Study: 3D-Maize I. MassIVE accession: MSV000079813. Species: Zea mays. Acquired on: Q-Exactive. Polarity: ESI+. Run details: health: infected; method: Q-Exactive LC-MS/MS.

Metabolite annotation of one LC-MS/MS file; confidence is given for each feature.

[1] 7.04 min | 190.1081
very strong (50-100%): 87.0446 [C4H7O2+]; 149.0820 [C6H13O4+ (C2H3N lost)]
strong (15-50%): 130.0864 [C6H12NO2+ (C2H4O2 lost)]; 190.1081 [C8H16NO4+ precursor]
medium (4-15%): 148.0887; 124.0873; 110.0728; 108.0558; 80.0501 [C5H6N+]; 150.0908; 107.0609; 150.1045; 122.0718; 109.0764; 88.0488; 111.0807 [C7H11O+ (CH5NO3 lost)]; 151.0998; 101.0613; 173.0847; 163.1002
weak (0-4%): 116.0724; 134.0728
Identity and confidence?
Ion formula C8H16NO4+; adduct and structure open.

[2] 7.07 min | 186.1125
very strong (50-100%): 101.0601 [C5H9O2+ (C4H7NO lost)]; 87.0446 [C4H7O2+ (C5H9NO lost)]
strong (15-50%): 186.1124 [C9H16NO3+ precursor]
medium (4-15%): 102.0634; 100.0762 [C5H10NO+ (C4H6O2 lost)]; 88.0479
weak (0-4%): 119.9754
Annotation?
Ion formula C9H16NO3+; adduct and structure open.

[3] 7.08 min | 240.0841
very strong (50-100%): 172.0968 [C8H14NO3+ (CHNaO2 lost)]; 87.0446 [C4H7O2+]
strong (15-50%): 158.0811 [C7H12NO3+ (C2H3NaO2 lost)]
medium (4-15%): 173.1003; 240.0838 [C9H15NNaO5+ precursor]; 86.0607 [C4H8NO+]
weak (0-4%): 172.0763; 200.0950
Annotation?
Ion C9H15NNaO5+, likely [M+Na]+ of C9H15NO5; structure open. Class: Carboxylic acids and derivatives. Another ion of the same compound would help confirm this.

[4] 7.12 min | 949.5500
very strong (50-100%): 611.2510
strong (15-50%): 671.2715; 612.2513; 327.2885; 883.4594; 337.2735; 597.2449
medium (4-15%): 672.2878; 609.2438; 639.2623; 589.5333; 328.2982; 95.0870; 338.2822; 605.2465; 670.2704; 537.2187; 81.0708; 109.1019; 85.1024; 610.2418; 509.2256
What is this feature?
Not annotated.

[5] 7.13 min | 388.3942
very strong (50-100%): 388.3938 [C27H50N+ precursor]
strong (15-50%): 91.0548 [C7H7+]; 296.3308 [C20H42N+ (C7H8 lost)]
medium (4-15%): 297.3341
weak (0-4%): 92.0589; 155.0723
Which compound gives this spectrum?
[M]+ of C27H50N: N-Benzyldimethylstearyl ammonium, CCCCCCCCCCCCCCCCCC[N+](C)(C)Cc1ccccc1, or an isomer much like it. Class: Benzene and substituted derivatives.
Candidates for C27H50N [M]+, with the chance of each: N-Benzyldimethylstearyl ammonium, CCCCCCCCCCCCCCCCCC[N+](C)(C)Cc1ccccc1, p=96%; something else, p=4%

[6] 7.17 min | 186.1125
very strong (50-100%): 101.0602 [C5H9O2+ (C4H7NO lost)]; 87.0446 [C4H7O2+ (C5H9NO lost)]
strong (15-50%): 186.1125 [C9H16NO3+ precursor]
medium (4-15%): 102.0635; 88.0480; 100.0762 [C5H10NO+ (C4H6O2 lost)]
weak (0-4%): 119.9755; 165.0084
Identity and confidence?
Ion formula C9H16NO3+; adduct and structure open.

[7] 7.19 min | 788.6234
very strong (50-100%): 608.5610 [C38H74NO4+]; 262.2527 [C18H32N+]; 609.5645 [C42H73O2+]
strong (15-50%): 280.2632 [C18H34NO+]; 198.9742; 626.5718 [C38H76NO5+]; 590.5508 [C38H72NO3+]; 298.2736 [C18H36NO2+]; 184.0733 [C9H12O4+•]; 627.5747 [C42H75O3+]
medium (4-15%): 95.0861 [C7H11+]; 263.2595; 281.2666; 81.0704 [C6H9+]; 610.5676; 591.5542; 133.1013 [C10H13+]; 328.3210 [C20H42NO2+]; 109.1017 [C8H13+]; 121.1013 [C9H13+]; 119.0859 [C9H11+]; 245.2260 [C18H29+]
Which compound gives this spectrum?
Ion C44H86NO10+, likely [M+H]+ of C44H85NO10; structure open. Class: Fatty Acyls.

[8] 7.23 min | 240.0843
very strong (50-100%): 172.0967 [C8H14NO3+ (CHNaO2 lost)]; 87.0446 [C4H7O2+]
strong (15-50%): 158.0811 [C7H12NO3+ (C2H3NaO2 lost)]
medium (4-15%): 173.1004; 240.0837 [C9H15NNaO5+ precursor]; 86.0615
weak (0-4%): 88.0488; 159.0864
Identity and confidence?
Ion C9H15NNaO5+, likely [M+Na]+ of C9H15NO5; structure open. Class: Carboxylic acids and derivatives. Another ion of the same compound would help confirm this.

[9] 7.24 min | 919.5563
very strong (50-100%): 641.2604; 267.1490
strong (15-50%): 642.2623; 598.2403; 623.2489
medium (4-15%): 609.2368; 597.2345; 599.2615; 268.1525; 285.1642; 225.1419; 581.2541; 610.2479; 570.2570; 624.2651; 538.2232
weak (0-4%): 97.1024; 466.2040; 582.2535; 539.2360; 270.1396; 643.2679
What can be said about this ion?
Unassigned.

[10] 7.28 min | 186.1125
very strong (50-100%): 101.0601 [C5H9O2+ (C4H7NO lost)]; 87.0446 [C4H7O2+ (C5H9NO lost)]
strong (15-50%): 186.1125 [C9H16NO3+ precursor]
medium (4-15%): 102.0634; 119.9754; 100.0761 [C5H10NO+ (C4H6O2 lost)]; 88.0479
weak (0-4%): 118.9680
Best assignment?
Ion formula C9H16NO3+; adduct and structure open.

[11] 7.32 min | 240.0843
very strong (50-100%): 172.0967 [C8H14NO3+ (CHNaO2 lost)]; 87.0446 [C4H7O2+]
strong (15-50%): 158.0811 [C7H12NO3+ (C2H3NaO2 lost)]
medium (4-15%): 173.1002; 240.0879; 86.0614
weak (0-4%): 88.0486; 159.0859
Which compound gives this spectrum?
Ion C9H15NNaO5+, likely [M+Na]+ of C9H15NO5; structure open. Class: Carboxylic acids and derivatives. Another ion of the same compound would help confirm this.

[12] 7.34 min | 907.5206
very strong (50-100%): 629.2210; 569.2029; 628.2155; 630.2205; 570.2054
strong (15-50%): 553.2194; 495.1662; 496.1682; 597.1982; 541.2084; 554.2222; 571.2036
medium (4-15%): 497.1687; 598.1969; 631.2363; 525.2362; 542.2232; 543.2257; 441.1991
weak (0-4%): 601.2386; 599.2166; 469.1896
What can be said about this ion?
Unknown.

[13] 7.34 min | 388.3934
very strong (50-100%): 388.3936 [C27H50N+ precursor]
strong (15-50%): 91.0547 [C7H7+]; 296.3311 [C20H42N+ (C7H8 lost)]
medium (4-15%): 297.3343
weak (0-4%): 92.0584; 155.0720; 296.2997; 83.0868
Best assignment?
[M]+ of C27H50N: N-Benzyldimethylstearyl ammonium, CCCCCCCCCCCCCCCCCC[N+](C)(C)Cc1ccccc1, or an isomer much like it. Class: Benzene and substituted derivatives.
Candidates for C27H50N [M]+, with the chance of each: N-Benzyldimethylstearyl ammonium, CCCCCCCCCCCCCCCCCC[N+](C)(C)Cc1ccccc1, p=96%; something else, p=4%

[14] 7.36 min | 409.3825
very strong (50-100%): 95.0860 [C7H11+]; 109.1015 [C8H13+]; 81.0705 [C6H9+]; 149.1324 [C11H17+]; 137.1325 [C10H17+]
strong (15-50%): 121.1014 [C9H13+]; 135.1169 [C10H15+]; 107.0859 [C8H11+]; 123.1170 [C9H15+]; 409.3828 [C30H49+ precursor]; 205.1949 [C15H25+]; 191.1794 [C14H23+]; 83.0861 [C6H11+]; 163.1481 [C12H19+]; 189.1635 [C14H21+]; 203.1796 [C15H23+]; 93.0704 [C7H9+]; 217.1948 [C16H25+]; 147.1169 [C11H15+]; 161.1329 [C12H17+]; 133.1014 [C10H13+]; 97.1017 [C7H13+]
What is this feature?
Ion formula C30H49+; adduct and structure open.

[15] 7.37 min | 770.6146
very strong (50-100%): 262.2527 [C18H32N+]
strong (15-50%): 263.2566; 572.5397 [C38H70NO2+]
medium (4-15%): 313.2733 [C19H37O3+]; 337.2734 [C21H37O3+]; 250.2527 [C17H32N+]; 590.5486; 280.2632 [C18H34NO+]; 95.0860 [C7H11+]; 81.0705 [C6H9+]; 573.5431; 184.0734; 195.0027; 262.2265; 94.0665; 245.2256; 107.0870; 575.5132; 121.1012 [C9H13+]
weak (0-4%): 574.5547; 93.0704; 591.5527
Annotation?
Ion C44H84NO9+, likely [M+H]+ of C44H83NO9; structure open. Class: Sphingolipids.

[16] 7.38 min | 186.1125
very strong (50-100%): 101.0601 [C5H9O2+ (C4H7NO lost)]; 87.0446 [C4H7O2+ (C5H9NO lost)]; 186.1124 [C9H16NO3+ precursor]
medium (4-15%): 102.0634; 100.0762 [C5H10NO+ (C4H6O2 lost)]; 88.0479
weak (0-4%): 119.9752; 118.9676
Identity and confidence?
Ion formula C9H16NO3+; adduct and structure open.

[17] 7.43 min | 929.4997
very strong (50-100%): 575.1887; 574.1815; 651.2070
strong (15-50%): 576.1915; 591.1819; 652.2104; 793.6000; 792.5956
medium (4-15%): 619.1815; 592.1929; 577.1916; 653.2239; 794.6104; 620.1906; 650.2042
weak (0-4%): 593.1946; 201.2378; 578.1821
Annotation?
Unassigned.

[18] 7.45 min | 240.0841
very strong (50-100%): 172.0968 [C8H14NO3+ (CHNaO2 lost)]; 87.0446 [C4H7O2+]
strong (15-50%): 158.0812 [C7H12NO3+ (C2H3NaO2 lost)]
medium (4-15%): 173.1002; 240.0839 [C9H15NNaO5+ precursor]; 86.0608 [C4H8NO+]; 88.0480
Which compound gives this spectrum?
Ion C9H15NNaO5+, likely [M+Na]+ of C9H15NO5; structure open. Class: Carboxylic acids and derivatives. Another ion of the same compound would help confirm this.

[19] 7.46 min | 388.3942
very strong (50-100%): 388.3937 [C27H50N+ precursor]
strong (15-50%): 91.0548 [C7H7+]; 296.3311 [C20H42N+ (C7H8 lost)]
medium (4-15%): 297.3354; 155.0723
weak (0-4%): 92.0590; 173.0835; 83.0868
What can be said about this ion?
[M]+ of C27H50N: N-Benzyldimethylstearyl ammonium, CCCCCCCCCCCCCCCCCC[N+](C)(C)Cc1ccccc1, or an isomer much like it. Class: Benzene and substituted derivatives.
Candidates for C27H50N [M]+, with the chance of each: N-Benzyldimethylstearyl ammonium, CCCCCCCCCCCCCCCCCC[N+](C)(C)Cc1ccccc1, p=96%; something else, p=4%

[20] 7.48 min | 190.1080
very strong (50-100%): 87.0446 [C4H7O2+]
strong (15-50%): 149.0821 [C6H13O4+ (C2H3N lost)]; 130.0864 [C6H12NO2+ (C2H4O2 lost)]; 190.1109
medium (4-15%): 148.0887; 110.0716; 107.0608; 124.0871; 108.0564; 80.0509; 150.0910; 150.1044; 109.0777; 88.0489; 151.0994; 173.0843; 122.0728; 163.1002; 116.0723; 111.0805 [C7H11O+ (CH5NO3 lost)]
weak (0-4%): 101.0613; 175.1004
What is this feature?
Ion formula C8H16NO4+; adduct and structure open.
